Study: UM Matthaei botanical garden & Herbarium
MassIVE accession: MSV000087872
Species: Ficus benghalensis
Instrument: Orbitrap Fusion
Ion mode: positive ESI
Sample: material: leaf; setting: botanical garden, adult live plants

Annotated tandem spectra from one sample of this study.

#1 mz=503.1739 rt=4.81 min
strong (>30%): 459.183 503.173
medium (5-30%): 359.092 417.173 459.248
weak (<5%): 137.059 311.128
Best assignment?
Likely formula C20H32O13 ([M+Na]+, ion C20H32NaO13+). This ion alone may not settle the call. (p = 0.93).
Annotated peaks: m/z 503.173 C20H32NaO13+ precursor | m/z 459.183 C19H32NaO11+ loss of CO2 | m/z 417.173 C17H30NaO10+ loss of C3H2O3 | m/z 311.128 C19H19O4+ | m/z 137.059 C8H9O2+

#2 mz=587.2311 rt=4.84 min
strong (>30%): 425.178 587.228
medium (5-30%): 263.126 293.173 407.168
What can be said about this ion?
Likely formula C25H40O14 ([M+Na]+, ion C25H40NaO14+). (p = 0.97).
Annotated peaks: m/z 587.228 C25H40NaO14+ precursor | m/z 425.178 C19H30NaO9+ | m/z 407.168 C19H28NaO8+ | m/z 293.173 C15H26NaO4+ | m/z 263.126 C13H20NaO4+

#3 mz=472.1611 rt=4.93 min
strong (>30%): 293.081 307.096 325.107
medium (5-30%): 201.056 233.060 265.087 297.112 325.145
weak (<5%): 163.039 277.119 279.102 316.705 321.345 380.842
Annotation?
Composition C24H26NO9+; not identified further. (p = 0.99).
Annotated peaks: m/z 325.145 C20H21O4+ | m/z 325.107 C19H17O5+ | m/z 307.096 C19H15O4+ | m/z 297.112 C18H17O4+ | m/z 293.081 C18H13O4+ | m/z 279.102 C18H15O3+ | m/z 265.087 C17H13O3+ | m/z 233.060 C16H9O2+ | m/z 201.056 C12H9O3+ | m/z 163.039 C9H7O3+

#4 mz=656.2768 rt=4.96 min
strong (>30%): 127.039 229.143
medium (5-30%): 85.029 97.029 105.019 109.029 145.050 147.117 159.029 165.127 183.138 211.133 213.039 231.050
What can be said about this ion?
Likely formula C27H42O17 ([M+NH4]+, ion C27H46NO17+). (p = 0.98).
Annotated peaks: m/z 231.050 C9H11O7+ | m/z 229.143 C12H21O4+ | m/z 213.039 C9H9O6+ | m/z 211.133 C12H19O3+ | m/z 183.138 C11H19O2+ | m/z 165.127 C11H17O+ | m/z 159.029 C6H7O5+ | m/z 147.117 C11H15+ | m/z 145.050 C6H9O4+ | m/z 127.039 C6H7O3+ | m/z 109.029 C6H5O2+ | m/z 105.019 C3H5O4+ | m/z 97.029 C5H5O2+ | m/z 85.029 C4H5O2+

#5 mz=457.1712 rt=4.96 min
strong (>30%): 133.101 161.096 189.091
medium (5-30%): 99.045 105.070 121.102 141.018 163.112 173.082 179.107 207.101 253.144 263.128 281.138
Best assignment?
Composition C21H29O11+; not identified further. (p = 0.96).
Annotated peaks: m/z 281.138 C15H21O5+ | m/z 263.128 C15H19O4+ | m/z 253.144 C14H21O4+ | m/z 207.101 C12H15O3+ | m/z 189.091 C12H13O2+ | m/z 179.107 C11H15O2+ | m/z 173.082 C8H13O4+ | m/z 163.112 C11H15O+ | m/z 161.096 C11H13O+ | m/z 141.018 C6H5O4+ | m/z 133.101 C10H13+ | m/z 121.102 C9H13+ | m/z 105.070 C8H9+ | m/z 99.045 C5H7O2+

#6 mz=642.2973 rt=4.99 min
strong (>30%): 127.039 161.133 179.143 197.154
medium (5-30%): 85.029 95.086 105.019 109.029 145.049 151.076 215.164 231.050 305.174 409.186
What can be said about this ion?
Likely formula C27H44O16 ([M+NH4]+, ion C27H48NO16+). (p = 0.96).
Annotated peaks: m/z 305.174 C18H25O4+ | m/z 231.050 C9H11O7+ | m/z 215.164 C12H23O3+ | m/z 197.154 C12H21O2+ | m/z 179.143 C12H19O+ | m/z 161.133 C12H17+ | m/z 151.076 C9H11O2+ | m/z 145.049 C6H9O4+ | m/z 127.039 C6H7O3+ | m/z 109.029 C6H5O2+ | m/z 105.019 C3H5O4+ | m/z 95.086 C7H11+ | m/z 85.029 C4H5O2+

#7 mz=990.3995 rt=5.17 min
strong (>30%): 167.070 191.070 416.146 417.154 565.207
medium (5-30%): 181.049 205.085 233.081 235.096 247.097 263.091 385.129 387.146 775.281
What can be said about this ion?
Likely formula C48H60O21 ([M+NH4]+, ion C48H64NO21+). (p = 0.93).
Annotated peaks: m/z 775.281 C38H47O17+ | m/z 565.207 C31H33O10+ | m/z 417.154 C22H25O8+ | m/z 385.129 C21H21O7+ | m/z 263.091 C14H15O5+ | m/z 247.097 C14H15O4+ | m/z 235.096 C13H15O4+ | m/z 233.081 C13H13O4+ | m/z 205.085 C12H13O3+ | m/z 191.070 C11H11O3+ | m/z 181.049 C9H9O4+ | m/z 167.070 C9H11O3+

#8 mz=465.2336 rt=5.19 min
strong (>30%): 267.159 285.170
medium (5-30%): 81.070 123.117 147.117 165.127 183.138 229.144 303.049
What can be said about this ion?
Likely formula C21H36O11 ([M+H]+, ion C21H37O11+). (p = 0.86).
Annotated peaks: m/z 285.170 C15H25O5+ | m/z 267.159 C15H23O4+ | m/z 229.144 C12H21O4+ | m/z 183.138 C11H19O2+ | m/z 165.127 C11H17O+ | m/z 147.117 C11H15+ | m/z 123.117 C9H15+ | m/z 81.070 C6H9+

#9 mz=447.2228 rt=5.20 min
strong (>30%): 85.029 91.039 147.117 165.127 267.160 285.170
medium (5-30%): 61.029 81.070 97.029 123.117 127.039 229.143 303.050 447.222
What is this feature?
Composition C21H35O10+; not identified further. (p = 0.99).
Annotated peaks: m/z 447.222 C21H35O10+ precursor | m/z 285.170 C15H25O5+ | m/z 267.160 C15H23O4+ | m/z 229.143 C12H21O4+ | m/z 165.127 C11H17O+ | m/z 147.117 C11H15+ | m/z 127.039 C6H7O3+ | m/z 123.117 C9H15+ | m/z 97.029 C5H5O2+ | m/z 91.039 C3H7O3+ | m/z 85.029 C4H5O2+ | m/z 81.070 C6H9+ | m/z 61.029 C2H5O2+

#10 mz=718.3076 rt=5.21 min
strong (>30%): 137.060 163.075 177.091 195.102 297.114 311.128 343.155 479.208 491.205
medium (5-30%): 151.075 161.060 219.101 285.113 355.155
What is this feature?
Likely formula C36H44O14 ([M+NH4]+, ion C36H48NO14+). (p = 0.96).
Annotated peaks: m/z 479.208 C28H31O7+ | m/z 355.155 C21H23O5+ | m/z 343.155 C20H23O5+ | m/z 311.128 C19H19O4+ | m/z 285.113 C17H17O4+ | m/z 219.101 C13H15O3+ | m/z 195.102 C11H15O3+ | m/z 177.091 C11H13O2+ | m/z 163.075 C10H11O2+ | m/z 161.060 C10H9O2+ | m/z 151.075 C9H11O2+ | m/z 137.060 C8H9O2+

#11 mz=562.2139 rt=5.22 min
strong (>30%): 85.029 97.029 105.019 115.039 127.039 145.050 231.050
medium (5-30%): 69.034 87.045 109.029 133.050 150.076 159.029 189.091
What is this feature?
Composition C24H36NO14+; not identified further. (p = 0.99).
Annotated peaks: m/z 231.050 C9H11O7+ | m/z 189.091 C12H13O2+ | m/z 159.029 C6H7O5+ | m/z 150.076 C5H12NO4+ | m/z 145.050 C6H9O4+ | m/z 133.050 C5H9O4+ | m/z 127.039 C6H7O3+ | m/z 115.039 C5H7O3+ | m/z 109.029 C6H5O2+ | m/z 105.019 C3H5O4+ | m/z 97.029 C5H5O2+ | m/z 87.045 C4H7O2+ | m/z 85.029 C4H5O2+ | m/z 69.034 C4H5O+

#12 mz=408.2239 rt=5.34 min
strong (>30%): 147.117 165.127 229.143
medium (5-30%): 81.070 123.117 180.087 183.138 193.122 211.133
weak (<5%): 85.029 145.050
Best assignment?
Likely formula C18H30O9 ([M+NH4]+, ion C18H34NO9+). (p = 0.99).
Annotated peaks: m/z 229.143 C12H21O4+ | m/z 211.133 C12H19O3+ | m/z 193.122 C12H17O2+ | m/z 183.138 C11H19O2+ | m/z 180.087 C6H14NO5+ | m/z 165.127 C11H17O+ | m/z 147.117 C11H15+ | m/z 145.050 C6H9O4+ | m/z 123.117 C9H15+ | m/z 85.029 C4H5O2+ | m/z 81.070 C6H9+

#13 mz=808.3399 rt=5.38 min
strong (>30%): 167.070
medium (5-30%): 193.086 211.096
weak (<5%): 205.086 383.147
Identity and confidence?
Likely formula C39H50O17 ([M+NH4]+, ion C39H54NO17+). (p = 0.96).
Annotated peaks: m/z 211.096 C11H15O4+ | m/z 205.086 C12H13O3+ | m/z 193.086 C11H13O3+ | m/z 167.070 C9H11O3+

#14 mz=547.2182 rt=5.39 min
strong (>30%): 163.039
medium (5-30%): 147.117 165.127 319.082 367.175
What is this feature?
Composition C28H35O11+; not identified further. (p = 0.92).
Annotated peaks: m/z 367.175 C19H27O7+ | m/z 319.082 C16H15O7+ | m/z 165.127 C11H17O+ | m/z 163.039 C9H7O3+ | m/z 147.117 C11H15+

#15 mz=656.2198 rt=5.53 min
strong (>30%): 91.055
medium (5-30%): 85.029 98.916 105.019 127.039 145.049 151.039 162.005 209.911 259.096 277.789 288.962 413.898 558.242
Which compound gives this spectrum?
Likely formula C29H34O16 ([M+NH4]+, ion C29H38NO16+). (p = 0.97).
Annotated peaks: m/z 259.096 C15H15O4+ | m/z 151.039 C8H7O3+ | m/z 145.049 C6H9O4+ | m/z 127.039 C6H7O3+ | m/z 105.019 C3H5O4+ | m/z 91.055 C7H7+ | m/z 85.029 C4H5O2+

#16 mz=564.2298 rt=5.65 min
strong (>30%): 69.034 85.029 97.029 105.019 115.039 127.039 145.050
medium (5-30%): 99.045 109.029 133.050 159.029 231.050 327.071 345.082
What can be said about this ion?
Likely formula C24H34O14 ([M+NH4]+, ion C24H38NO14+). (p = 0.97).
Annotated peaks: m/z 345.082 C14H17O10+ | m/z 327.071 C14H15O9+ | m/z 231.050 C9H11O7+ | m/z 159.029 C6H7O5+ | m/z 145.050 C6H9O4+ | m/z 133.050 C5H9O4+ | m/z 127.039 C6H7O3+ | m/z 115.039 C5H7O3+ | m/z 109.029 C6H5O2+ | m/z 105.019 C3H5O4+ | m/z 99.045 C5H7O2+ | m/z 97.029 C5H5O2+ | m/z 85.029 C4H5O2+ | m/z 69.034 C4H5O+

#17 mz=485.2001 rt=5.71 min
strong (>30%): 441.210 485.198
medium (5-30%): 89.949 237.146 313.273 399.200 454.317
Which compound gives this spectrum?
Likely formula C21H34O11 ([M+Na]+, ion C21H34NaO11+). (p = 0.95).
Annotated peaks: m/z 485.198 C21H34NaO11+ precursor | m/z 441.210 C20H34NaO9+ loss of CO2 | m/z 399.200 C18H32NaO8+ loss of C3H2O3 | m/z 237.146 C12H22NaO3+

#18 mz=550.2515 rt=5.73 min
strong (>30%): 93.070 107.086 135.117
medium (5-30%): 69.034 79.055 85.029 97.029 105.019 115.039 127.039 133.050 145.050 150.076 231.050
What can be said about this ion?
Level 3: related to the [M+NH4]+ ion of a known compound, CC1(C)C2CC=C(COC3OC(COC4OCC(O)(CO)C4O)C(O)C(O)C3O)C1C2, with +C3H2O3 (+86.0004 Da). 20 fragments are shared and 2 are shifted. Likely C24H36O13, observed as [M+NH4]+. The formula is firmer than the structure.
Annotated peaks: m/z 231.050 C9H11O7+ | m/z 150.076 C5H12NO4+ | m/z 145.050 C6H9O4+ | m/z 135.117 C10H15+ | m/z 133.050 C5H9O4+ | m/z 127.039 C6H7O3+ | m/z 115.039 C5H7O3+ | m/z 107.086 C8H11+ | m/z 97.029 C5H5O2+ | m/z 93.070 C7H9+ | m/z 85.029 C4H5O2+ | m/z 79.055 C6H7+ | m/z 69.034 C4H5O+

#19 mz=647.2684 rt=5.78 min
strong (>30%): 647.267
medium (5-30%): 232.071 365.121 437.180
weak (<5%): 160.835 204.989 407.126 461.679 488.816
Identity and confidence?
Likely formula C31H44O13 ([M+Na]+, ion C31H44NaO13+). (p = 0.93).
Annotated peaks: m/z 647.267 C31H44NaO13+ precursor | m/z 365.121 C16H22NaO8+ | m/z 232.071 C11H13NaO4+•

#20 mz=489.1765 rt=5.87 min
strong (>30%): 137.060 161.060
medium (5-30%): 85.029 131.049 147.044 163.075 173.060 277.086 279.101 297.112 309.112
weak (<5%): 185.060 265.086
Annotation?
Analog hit: Dehydrodiconiferyl alcohol 4-O-beta-D-glucopyranoside | COc1cc(C2Oc3c(OC)cc(C=CCO)cc3C2CO)ccc1OC1OC(CO)C(O)C(O)C1O | [M+H-H2O]+ | delta -14.0157 | -CH2. (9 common, 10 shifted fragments) Ion formula C25H29O10+. Treat the relationship as a lead only.
Annotated peaks: m/z 309.112 C19H17O4+ | m/z 297.112 C18H17O4+ | m/z 279.101 C18H15O3+ | m/z 277.086 C18H13O3+ | m/z 265.086 C17H13O3+ | m/z 185.060 C12H9O2+ | m/z 173.060 C11H9O2+ | m/z 161.060 C10H9O2+ | m/z 147.044 C9H7O2+ | m/z 137.060 C8H9O2+ | m/z 131.049 C9H7O+ | m/z 85.029 C4H5O2+

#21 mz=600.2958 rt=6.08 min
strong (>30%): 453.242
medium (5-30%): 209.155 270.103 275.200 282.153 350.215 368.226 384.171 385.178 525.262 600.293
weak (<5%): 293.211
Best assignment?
No annotation.

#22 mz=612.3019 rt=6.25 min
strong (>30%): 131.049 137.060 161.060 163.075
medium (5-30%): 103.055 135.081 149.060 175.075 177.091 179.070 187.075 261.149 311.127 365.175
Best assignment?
Likely formula C30H42O12 ([M+NH4]+, ion C30H46NO12+). (p = 0.95).
Annotated peaks: m/z 311.127 C19H19O4+ | m/z 261.149 C16H21O3+ | m/z 187.075 C12H11O2+ | m/z 179.070 C10H11O3+ | m/z 177.091 C11H13O2+ | m/z 175.075 C11H11O2+ | m/z 163.075 C10H11O2+ | m/z 161.060 C10H9O2+ | m/z 149.060 C9H9O2+ | m/z 137.060 C8H9O2+ | m/z 135.081 C9H11O+ | m/z 131.049 C9H7O+ | m/z 103.055 C8H7+

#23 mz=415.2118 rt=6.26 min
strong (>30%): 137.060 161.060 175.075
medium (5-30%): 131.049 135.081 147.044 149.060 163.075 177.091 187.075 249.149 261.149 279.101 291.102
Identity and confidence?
Composition C24H31O6+; not identified further. (p = 0.99).
Annotated peaks: m/z 261.149 C16H21O3+ | m/z 249.149 C15H21O3+ | m/z 187.075 C12H11O2+ | m/z 177.091 C11H13O2+ | m/z 175.075 C11H11O2+ | m/z 163.075 C10H11O2+ | m/z 161.060 C10H9O2+ | m/z 149.060 C9H9O2+ | m/z 147.044 C9H7O2+ | m/z 137.060 C8H9O2+ | m/z 135.081 C9H11O+ | m/z 131.049 C9H7O+

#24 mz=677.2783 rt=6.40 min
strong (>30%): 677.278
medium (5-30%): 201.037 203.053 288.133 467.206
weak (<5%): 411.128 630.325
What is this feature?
Likely formula C32H46O14 ([M+Na]+, ion C32H46NaO14+). (p = 0.97).
Annotated peaks: m/z 677.278 C32H46NaO14+ precursor | m/z 411.128 C19H23O10+ | m/z 288.133 C15H21NaO4+• | m/z 203.053 C6H12NaO6+ | m/z 201.037 C6H10NaO6+

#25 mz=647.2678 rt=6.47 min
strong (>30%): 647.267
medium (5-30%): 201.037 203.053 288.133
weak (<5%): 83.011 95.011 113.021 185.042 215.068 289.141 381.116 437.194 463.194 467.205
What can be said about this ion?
Likely formula C31H44O13 ([M+Na]+, ion C31H44NaO13+). Likely class: Phenols. (p = 0.97).
Annotated peaks: m/z 647.267 C31H44NaO13+ precursor | m/z 467.205 C25H32NaO7+ | m/z 463.194 C22H32NaO9+ | m/z 437.194 C24H30NaO6+ | m/z 381.116 C16H22NaO9+ | m/z 289.141 C15H22NaO4+ | m/z 288.133 C15H21NaO4+• | m/z 215.068 C11H12NaO3+ | m/z 203.053 C6H12NaO6+ | m/z 201.037 C6H10NaO6+ | m/z 185.042 C6H10NaO5+ | m/z 113.021 C3H6NaO3+ | m/z 95.011 C3H4NaO2+ | m/z 83.011 C2H4NaO2+
